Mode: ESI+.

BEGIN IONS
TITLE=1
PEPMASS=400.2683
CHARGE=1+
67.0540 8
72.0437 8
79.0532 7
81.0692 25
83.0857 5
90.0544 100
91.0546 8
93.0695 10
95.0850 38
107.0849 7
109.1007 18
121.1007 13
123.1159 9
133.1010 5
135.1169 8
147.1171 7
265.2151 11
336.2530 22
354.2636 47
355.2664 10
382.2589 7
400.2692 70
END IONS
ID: Likely formula C21H37NO6 ([M+H]+, ion C21H38NO6+). Confidence 0.82. Observed at 9.2 min.
Peaks:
67.0540 = C5H7+
72.0437 = C3H6NO+
79.0532 = C6H7+
81.0692 = C6H9+
83.0857 = C6H11+
90.0544 = C3H8NO2+
91.0546 = C7H7+
93.0695 = C7H9+
95.0850 = C7H11+
107.0849 = C8H11+
109.1007 = C8H13+
121.1007 = C9H13+
123.1159 = C9H15+
133.1010 = C10H13+
135.1169 = C10H15+
147.1171 = C11H15+
265.2151 = C17H29O2+
336.2530 = C20H34NO3+ loss of CH2O2 + H2O
354.2636 = C20H36NO4+ loss of CH2O2
382.2589 = C21H36NO5+ loss of H2O
400.2692 = C21H38NO6+ precursor

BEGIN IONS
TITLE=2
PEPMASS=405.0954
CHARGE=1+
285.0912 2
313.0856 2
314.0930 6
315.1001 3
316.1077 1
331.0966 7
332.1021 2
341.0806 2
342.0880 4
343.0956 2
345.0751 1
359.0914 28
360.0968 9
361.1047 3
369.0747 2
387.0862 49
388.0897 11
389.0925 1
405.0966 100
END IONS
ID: Likely formula C23H16O7 ([M+H]+, ion C23H17O7+). Confidence 0.86. Observed at 6.6 min.
Ranked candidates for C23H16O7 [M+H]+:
Cc1c(O)c(C)c(C(=O)O)c2c1Oc1cc(O)ccc1C21OC(=O)c2ccccc21: 8%
Cc1c(O)ccc2c1Oc1c(ccc(O)c1C)C21OC(=O)c2c(C(=O)O)cccc21: 4%
Cc1c(C)c2c(c(C(=O)O)c1O)Oc1cc(O)ccc1C21OC(=O)c2ccccc21: 3%
other: 85%
Peaks:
313.0856 = C21H13O3+ loss of C2H4O4
314.0930 = C21H14O3+•
315.1001 = C21H15O3+ loss of C2H2O4
341.0806 = C22H13O4+ loss of CH2O2 + H2O
343.0956 = C22H15O4+ loss of CH2O3
359.0914 = C22H15O5+ loss of CH2O2
361.1047 = C22H17O5+ loss of CO2
369.0747 = C23H13O5+ loss of 2 H2O
387.0862 = C23H15O6+ loss of H2O
405.0966 = C23H17O7+ precursor

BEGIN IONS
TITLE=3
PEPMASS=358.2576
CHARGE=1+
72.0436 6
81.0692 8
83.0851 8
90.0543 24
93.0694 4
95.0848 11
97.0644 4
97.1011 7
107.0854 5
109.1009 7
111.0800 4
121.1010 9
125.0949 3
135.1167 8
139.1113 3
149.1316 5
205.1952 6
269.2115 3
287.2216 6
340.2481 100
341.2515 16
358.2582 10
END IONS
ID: Likely formula C19H35NO5 ([M+H]+, ion C19H36NO5+). Confidence 0.99. Observed at 9.7 min.
Ranked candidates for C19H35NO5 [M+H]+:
O=C(O)CCCCCCCCCCCCCCC(=O)NCCC(=O)O (in silico): 17%
other: 83%
Peaks:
72.0436 = C3H6NO+
81.0692 = C6H9+
83.0851 = C6H11+
90.0543 = C3H8NO2+
93.0694 = C7H9+
95.0848 = C7H11+
97.0644 = C6H9O+
97.1011 = C7H13+
107.0854 = C8H11+
109.1009 = C8H13+
121.1010 = C9H13+
135.1167 = C10H15+
149.1316 = C11H17+
205.1952 = C15H25+
287.2216 = C16H31O4+ loss of C3H5NO
340.2481 = C19H34NO4+ loss of H2O
358.2582 = C19H36NO5+ precursor

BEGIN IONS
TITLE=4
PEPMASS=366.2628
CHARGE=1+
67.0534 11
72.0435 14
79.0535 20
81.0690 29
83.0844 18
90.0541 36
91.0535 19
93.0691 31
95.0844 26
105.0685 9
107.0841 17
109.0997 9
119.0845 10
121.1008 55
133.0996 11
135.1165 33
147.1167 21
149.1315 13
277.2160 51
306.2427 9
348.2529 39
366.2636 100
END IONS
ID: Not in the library, but it fragments like FA 18:2 amide of alanine offset by +13.9793 = +O -H2. Ion C21H36NO4+, neutral C21H35NO4. The formula is firmer than the structure. Observed at 10.4 min.
Peaks:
79.0535 = C6H7+
81.0690 = C6H9+
83.0844 = C6H11+
90.0541 = C3H8NO2+
91.0535 = C7H7+
93.0691 = C7H9+
95.0844 = C7H11+
105.0685 = C8H9+
107.0841 = C8H11+
119.0845 = C9H11+
121.1008 = C9H13+
135.1165 = C10H15+
147.1167 = C11H15+
149.1315 = C11H17+
277.2160 = C18H29O2+ loss of C3H7NO2
366.2636 = C21H36NO4+ precursor

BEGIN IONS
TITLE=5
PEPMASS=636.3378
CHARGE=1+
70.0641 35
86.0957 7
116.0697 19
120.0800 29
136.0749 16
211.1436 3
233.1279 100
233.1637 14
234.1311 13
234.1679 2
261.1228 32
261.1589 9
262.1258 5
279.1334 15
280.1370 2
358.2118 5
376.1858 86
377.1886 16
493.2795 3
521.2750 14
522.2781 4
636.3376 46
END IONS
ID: Likely formula C34H45N5O7 ([M+H]+, ion C34H46N5O7+). Confidence 0.97. Observed at 5.6 min.
Ranked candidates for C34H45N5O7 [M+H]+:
CCC(C)C(NC(=O)C(N)Cc1ccccc1)C(=O)N1CCCC1C(=O)NC(Cc1ccc(O)cc1)C(=O)N1CCCC1C(=O)O (in silico): 7%
CC(C)CC(NC(=O)C(N)Cc1ccccc1)C(=O)N1CCCC1C(=O)NC(Cc1ccc(O)cc1)C(=O)N1CCCC1C(=O)O (in silico): 3%
other: 90%
Peaks:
70.0641 = C4H8N+
86.0957 = C5H12N+
116.0697 = C5H10NO2+
120.0800 = C8H10N+
136.0749 = C8H10NO+
233.1279 = C13H17N2O2+
233.1637 = C14H21N2O+
261.1228 = C14H17N2O3+
261.1589 = C15H21N2O2+
279.1334 = C14H19N2O4+
358.2118 = C20H28N3O3+
376.1858 = C19H26N3O5+
521.2750 = C29H37N4O5+
636.3376 = C34H46N5O7+ precursor

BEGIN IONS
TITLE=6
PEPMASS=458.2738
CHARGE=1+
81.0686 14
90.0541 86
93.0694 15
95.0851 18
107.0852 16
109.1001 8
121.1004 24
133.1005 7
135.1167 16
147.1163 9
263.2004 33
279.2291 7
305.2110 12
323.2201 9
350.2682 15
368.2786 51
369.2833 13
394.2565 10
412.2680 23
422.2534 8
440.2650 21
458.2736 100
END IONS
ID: Likely formula C23H39NO8 ([M+H]+, ion C23H40NO8+). Confidence 0.85. Observed at 9.0 min.
Peaks:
81.0686 = C6H9+
90.0541 = C3H8NO2+
93.0694 = C7H9+
95.0851 = C7H11+
107.0852 = C8H11+
109.1001 = C8H13+
121.1004 = C9H13+
133.1005 = C10H13+
135.1167 = C10H15+
147.1163 = C11H15+
263.2004 = C17H27O2+
305.2110 = C19H29O3+
323.2201 = C19H31O4+
350.2682 = C21H36NO3+
368.2786 = C21H38NO4+ loss of C2H2O4
394.2565 = C22H36NO5+ loss of CH2O2 + H2O
412.2680 = C22H38NO6+ loss of CH2O2
422.2534 = C23H36NO6+ loss of 2 H2O
458.2736 = C23H40NO8+ precursor

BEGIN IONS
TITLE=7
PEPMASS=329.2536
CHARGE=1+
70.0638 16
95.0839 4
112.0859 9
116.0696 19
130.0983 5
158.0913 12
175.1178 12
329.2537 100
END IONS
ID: Likely formula C16H32N4O3 ([M+H]+, ion C16H33N4O3+). Class: Carboxylic acids and derivatives. Confidence 0.99. Observed at 7.4 min.
Peaks:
112.0859 = C5H10N3+
116.0696 = C5H10NO2+
158.0913 = C6H12N3O2+
175.1178 = C6H15N4O2+
329.2537 = C16H33N4O3+ precursor

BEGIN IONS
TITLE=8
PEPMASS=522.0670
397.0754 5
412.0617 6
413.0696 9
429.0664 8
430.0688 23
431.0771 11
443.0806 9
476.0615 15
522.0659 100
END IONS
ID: No annotation. Observed at 8.8 min.

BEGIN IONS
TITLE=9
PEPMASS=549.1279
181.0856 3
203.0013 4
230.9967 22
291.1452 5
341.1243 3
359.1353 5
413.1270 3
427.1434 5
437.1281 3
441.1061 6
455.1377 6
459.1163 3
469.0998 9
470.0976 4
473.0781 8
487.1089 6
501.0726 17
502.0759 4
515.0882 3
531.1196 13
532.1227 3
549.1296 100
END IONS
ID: Unknown. Observed at 7.9 min.

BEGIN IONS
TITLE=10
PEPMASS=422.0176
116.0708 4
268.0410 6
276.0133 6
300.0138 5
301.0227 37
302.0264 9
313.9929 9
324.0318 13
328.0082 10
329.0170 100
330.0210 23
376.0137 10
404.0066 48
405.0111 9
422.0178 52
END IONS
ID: Unknown. Observed at 8.9 min.

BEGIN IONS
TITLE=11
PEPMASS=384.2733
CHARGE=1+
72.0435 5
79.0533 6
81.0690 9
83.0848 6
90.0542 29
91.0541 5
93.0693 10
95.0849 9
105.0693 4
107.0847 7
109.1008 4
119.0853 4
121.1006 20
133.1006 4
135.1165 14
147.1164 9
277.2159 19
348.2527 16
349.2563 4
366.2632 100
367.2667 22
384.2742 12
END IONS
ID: Likely formula C21H37NO5 ([M+H]+, ion C21H38NO5+). Confidence 0.91. Observed at 10.4 min.
Peaks:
72.0435 = C3H6NO+
79.0533 = C6H7+
81.0690 = C6H9+
83.0848 = C6H11+
90.0542 = C3H8NO2+
91.0541 = C7H7+
93.0693 = C7H9+
95.0849 = C7H11+
107.0847 = C8H11+
109.1008 = C8H13+
121.1006 = C9H13+
133.1006 = C10H13+
135.1165 = C10H15+
147.1164 = C11H15+
277.2159 = C18H29O2+
348.2527 = C21H34NO3+ loss of 2 H2O
366.2632 = C21H36NO4+ loss of H2O
384.2742 = C21H38NO5+ precursor

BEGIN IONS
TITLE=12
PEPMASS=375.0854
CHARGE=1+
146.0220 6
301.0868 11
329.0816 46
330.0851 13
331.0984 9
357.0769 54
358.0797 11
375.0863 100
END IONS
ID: Formula only (level 4): ion C14H13FN8O2P+; adduct uncertain. Observed at 8.1 min.

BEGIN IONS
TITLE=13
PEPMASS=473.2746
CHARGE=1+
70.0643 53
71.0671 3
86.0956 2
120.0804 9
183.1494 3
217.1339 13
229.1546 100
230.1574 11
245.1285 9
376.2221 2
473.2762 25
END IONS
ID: Ion formula C25H37N4O5+; adduct and structure open. Class: Polypeptides. Confidence 0.94. Observed at 5.5 min.
Peaks:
70.0643 = C4H8N+
120.0804 = C8H10N+
229.1546 = C11H21N2O3+
473.2762 = C25H37N4O5+ precursor

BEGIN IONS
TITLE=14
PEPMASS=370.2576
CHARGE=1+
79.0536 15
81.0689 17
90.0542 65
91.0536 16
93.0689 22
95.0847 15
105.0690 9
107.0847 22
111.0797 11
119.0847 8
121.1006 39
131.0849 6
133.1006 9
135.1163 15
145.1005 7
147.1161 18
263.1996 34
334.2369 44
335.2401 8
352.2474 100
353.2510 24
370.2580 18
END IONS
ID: Ion formula C20H36NO5+; adduct and structure open. Confidence 0.99. Observed at 9.8 min.
Peaks:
79.0536 = C6H7+
81.0689 = C6H9+
90.0542 = C3H8NO2+
91.0536 = C7H7+
93.0689 = C7H9+
95.0847 = C7H11+
105.0690 = C8H9+
107.0847 = C8H11+
111.0797 = C7H11O+
119.0847 = C9H11+
121.1006 = C9H13+
131.0849 = C10H11+
133.1006 = C10H13+
135.1163 = C10H15+
145.1005 = C11H13+
147.1161 = C11H15+
263.1996 = C17H27O2+
334.2369 = C20H32NO3+ loss of 2 H2O
352.2474 = C20H34NO4+ loss of H2O
370.2580 = C20H36NO5+ precursor

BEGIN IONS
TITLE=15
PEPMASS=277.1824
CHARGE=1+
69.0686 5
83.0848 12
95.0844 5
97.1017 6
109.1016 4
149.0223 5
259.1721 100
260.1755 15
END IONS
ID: Likely formula C14H28O3S ([M+H]+, ion C14H29O3S+). Confidence 0.93. Observed at 8.5 min.
Ranked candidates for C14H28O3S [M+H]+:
2-dodecylsulfinylacetic acid, CCCCCCCCCCCCS(=O)CC(=O)O: 15%
2-(2-hydroxydodecylsulfanyl)acetic acid, CCCCCCCCCCC(O)CSCC(=O)O: 3%
other: 82%
Peaks:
69.0686 = C5H9+
83.0848 = C6H11+
95.0844 = C7H11+
97.1017 = C7H13+
109.1016 = C8H13+
259.1721 = C14H27O2S+ loss of H2O

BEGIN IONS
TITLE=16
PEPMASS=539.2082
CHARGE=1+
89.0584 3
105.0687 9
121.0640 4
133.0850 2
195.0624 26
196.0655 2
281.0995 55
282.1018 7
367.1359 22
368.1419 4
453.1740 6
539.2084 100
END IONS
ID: Ion formula C24H36NaO12+; adduct and structure open. Confidence 0.98. Observed at 10.4 min.
Peaks:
89.0584 = C4H9O2+
105.0687 = C8H9+
121.0640 = C8H9O+
195.0624 = C8H12NaO4+
281.0995 = C12H18NaO6+
453.1740 = C22H29O10+ loss of C2H7NaO2
539.2084 = C24H36NaO12+ precursor

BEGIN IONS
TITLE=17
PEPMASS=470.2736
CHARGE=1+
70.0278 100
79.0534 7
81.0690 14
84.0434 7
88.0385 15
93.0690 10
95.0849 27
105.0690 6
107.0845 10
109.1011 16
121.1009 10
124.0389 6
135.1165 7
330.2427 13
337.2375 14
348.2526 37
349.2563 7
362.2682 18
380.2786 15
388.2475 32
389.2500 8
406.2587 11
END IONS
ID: Ion formula probably C24H40NO8+. Confidence 0.80. Observed at 10.0 min.
Peaks:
70.0278 = C3H4NO+
79.0534 = C6H7+
81.0690 = C6H9+
84.0434 = C4H6NO+
88.0385 = C3H6NO2+
93.0690 = C7H9+
95.0849 = C7H11+
105.0690 = C8H9+
107.0845 = C8H11+
109.1011 = C8H13+
121.1009 = C9H13+
124.0389 = C6H6NO2+
135.1165 = C10H15+
330.2427 = C21H32NO2+
337.2375 = C23H31NO+•
348.2526 = C21H34NO3+
362.2682 = C22H36NO3+
380.2786 = C22H38NO4+ loss of C2H2O4
388.2475 = C23H34NO4+ loss of CH6O4
406.2587 = C23H36NO5+ loss of CH2O2 + H2O

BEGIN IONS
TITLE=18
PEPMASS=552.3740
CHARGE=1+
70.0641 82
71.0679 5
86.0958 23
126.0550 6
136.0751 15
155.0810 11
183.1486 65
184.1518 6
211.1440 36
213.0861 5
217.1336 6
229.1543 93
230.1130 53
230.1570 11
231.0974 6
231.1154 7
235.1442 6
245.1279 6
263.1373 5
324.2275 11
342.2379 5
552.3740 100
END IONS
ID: Likely formula C28H49N5O6 ([M+H]+, ion C28H50N5O6+). Class: Carboxylic acids and derivatives. Confidence 0.95. Observed at 6.4 min.
Ranked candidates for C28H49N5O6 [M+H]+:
CC(C)CC(N)C(=O)N1CCCC1C(=O)NC(CC(C)C)C(=O)N1CCCC1C(=O)NC(CC(C)C)C(=O)O: 23%
CCC(C)C(N)C(=O)N1CCCC1C(=O)NC(C(=O)N1CCCC1C(=O)NC(C(=O)O)C(C)CC)C(C)CC (in silico): 8%
other: 69%
Peaks:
70.0641 = C4H8N+
86.0958 = C5H12N+
126.0550 = C6H8NO2+
136.0751 = C8H10NO+
155.0810 = C7H11N2O2+
183.1486 = C10H19N2O+
211.1440 = C11H19N2O2+
213.0861 = C9H13N2O4+
217.1336 = C13H17N2O+
229.1543 = C11H21N2O3+
230.1130 = C9H16N3O4+
231.0974 = C9H15N2O5+
245.1279 = C14H17N2O2+
263.1373 = C14H19N2O3+
324.2275 = C17H30N3O3+
342.2379 = C17H32N3O4+
552.3740 = C28H50N5O6+ precursor

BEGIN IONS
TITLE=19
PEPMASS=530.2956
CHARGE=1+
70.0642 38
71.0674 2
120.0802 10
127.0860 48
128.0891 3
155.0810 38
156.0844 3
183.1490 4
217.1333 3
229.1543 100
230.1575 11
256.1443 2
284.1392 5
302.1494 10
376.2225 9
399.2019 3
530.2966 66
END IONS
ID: Likely formula C27H39N5O6 ([M+H]+, ion C27H40N5O6+). Class: Polypeptides. Confidence 1.00. Observed at 5.7 min.
Ranked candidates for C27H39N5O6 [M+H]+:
CCC(C)C(NC(=O)C1CCCN1C(=O)C(Cc1ccccc1)NC(=O)C1CCCN1C(=O)CN)C(=O)O: 49%
CC(C)CC(NC(=O)C1CCCN1C(=O)C(Cc1ccccc1)NC(=O)C1CCCN1C(=O)CN)C(=O)O: 21%
other: 30%
Peaks:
70.0642 = C4H8N+
120.0802 = C8H10N+
127.0860 = C6H11N2O+
155.0810 = C7H11N2O2+
229.1543 = C11H21N2O3+
284.1392 = C16H18N3O2+
302.1494 = C16H20N3O3+
376.2225 = C20H30N3O4+
530.2966 = C27H40N5O6+ precursor

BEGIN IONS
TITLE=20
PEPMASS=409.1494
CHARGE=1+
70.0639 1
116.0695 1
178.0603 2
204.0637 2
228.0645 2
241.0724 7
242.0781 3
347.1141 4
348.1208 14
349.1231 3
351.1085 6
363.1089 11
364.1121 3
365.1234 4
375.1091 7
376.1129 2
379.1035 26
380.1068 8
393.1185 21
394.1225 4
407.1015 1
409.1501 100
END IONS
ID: Formula only (level 4): C21H20N4O5, [M+H]+. Observed at 5.6 min.
Peaks:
70.0639 = C4H8N+
116.0695 = C5H10NO2+
178.0603 = C8H8N3O2+
228.0645 = C13H10NO3+
241.0724 = C14H11NO3+•
365.1234 = C19H17N4O4+ loss of C2H4O
379.1035 = C19H15N4O5+ loss of C2H6
393.1185 = C20H17N4O5+ loss of CH4
409.1501 = C21H21N4O5+ precursor

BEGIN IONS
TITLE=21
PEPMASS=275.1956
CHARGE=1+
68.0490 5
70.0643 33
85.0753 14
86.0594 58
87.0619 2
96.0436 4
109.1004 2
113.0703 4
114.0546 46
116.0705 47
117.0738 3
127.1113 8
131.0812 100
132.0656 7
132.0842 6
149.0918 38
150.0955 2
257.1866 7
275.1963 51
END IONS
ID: Likely formula C13H26N2O4 ([M+H]+, ion C13H27N2O4+). Class: Carboxylic acids and derivatives. Confidence 1.00. Observed at 5.8 min.
Ranked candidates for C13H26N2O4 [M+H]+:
CCCCCCCC(=O)N(O)CCCC(N)C(=O)O (in silico): 13%
other: 87%
Peaks:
68.0490 = C4H6N+
70.0643 = C4H8N+
85.0753 = C4H9N2+
86.0594 = C4H8NO+
114.0546 = C5H8NO2+
116.0705 = C5H10NO2+
127.1113 = C8H15O+
131.0812 = C5H11N2O2+
132.0656 = C5H10NO3+
149.0918 = C5H13N2O3+
275.1963 = C13H27N2O4+ precursor

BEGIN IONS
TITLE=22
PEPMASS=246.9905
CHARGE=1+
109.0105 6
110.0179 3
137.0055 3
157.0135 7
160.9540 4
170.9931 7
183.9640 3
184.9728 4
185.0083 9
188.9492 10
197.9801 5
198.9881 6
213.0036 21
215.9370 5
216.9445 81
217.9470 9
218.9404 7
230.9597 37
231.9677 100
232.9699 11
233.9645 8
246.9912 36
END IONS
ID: Level 2: C9H10O2S3 | [M+H]+ | CSC1=CC(=O)C(SC)=C(SC)C1=O. (Organic oxygen compounds > Organooxygen compounds). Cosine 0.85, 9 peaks. Observed at 9.1 min.
Peaks:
185.0083 = C8H9OS2+ loss of CH2OS
188.9492 = C6H5OS3+ loss of C3H6O
213.0036 = C9H9O2S2+ loss of H2S
216.9445 = C7H5O2S3+ loss of C2H6
230.9597 = C8H7O2S3+ loss of CH4
231.9677 = C8H8O2S3+•
246.9912 = C9H11O2S3+ precursor

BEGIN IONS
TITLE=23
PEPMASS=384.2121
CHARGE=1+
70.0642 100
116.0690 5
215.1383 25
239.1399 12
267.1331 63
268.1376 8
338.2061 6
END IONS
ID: Likely formula C18H29N3O6 ([M+H]+, ion C18H30N3O6+). Confidence 0.96. Observed at 6.5 min.
Peaks:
70.0642 = C4H8N+
215.1383 = C10H19N2O3+
239.1399 = C15H17N3+•
267.1331 = C13H19N2O4+
338.2061 = C17H28N3O4+ loss of CH2O2

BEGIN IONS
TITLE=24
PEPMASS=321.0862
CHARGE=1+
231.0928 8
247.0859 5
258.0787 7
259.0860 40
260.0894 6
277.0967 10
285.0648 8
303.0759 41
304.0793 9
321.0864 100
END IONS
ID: Likely formula C18H12N2O4 ([M+H]+, ion C18H13N2O4+). Confidence 0.97. Observed at 5.9 min.
Peaks:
247.0859 = C16H11N2O+ loss of C2H2O3
258.0787 = C17H10N2O+•
259.0860 = C17H11N2O+ loss of CH2O3
277.0967 = C17H13N2O2+ loss of CO2
303.0759 = C18H11N2O3+ loss of H2O
321.0864 = C18H13N2O4+ precursor

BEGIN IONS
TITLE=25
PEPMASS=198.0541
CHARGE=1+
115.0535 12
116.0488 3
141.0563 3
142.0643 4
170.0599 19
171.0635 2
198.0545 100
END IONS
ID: Likely formula C12H7NO2 ([M+H]+, ion C12H8NO2+). Confidence 0.96. Observed at 6.3 min.
Peaks:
115.0535 = C9H7+ loss of C3HNO2
116.0488 = C8H6N+ loss of C4H2O2
141.0563 = C10H7N+•
142.0643 = C10H8N+ loss of C2O2
170.0599 = C11H8NO+ loss of CO
198.0545 = C12H8NO2+ precursor

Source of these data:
Organism: Burkholderia cenocepacia
Acquired on: impact II
Sample metadata: medium: M9 minimal medium; strain: J2315; method: positive mode, impact II; extract: C18 SPE; genotype: wild type
Study: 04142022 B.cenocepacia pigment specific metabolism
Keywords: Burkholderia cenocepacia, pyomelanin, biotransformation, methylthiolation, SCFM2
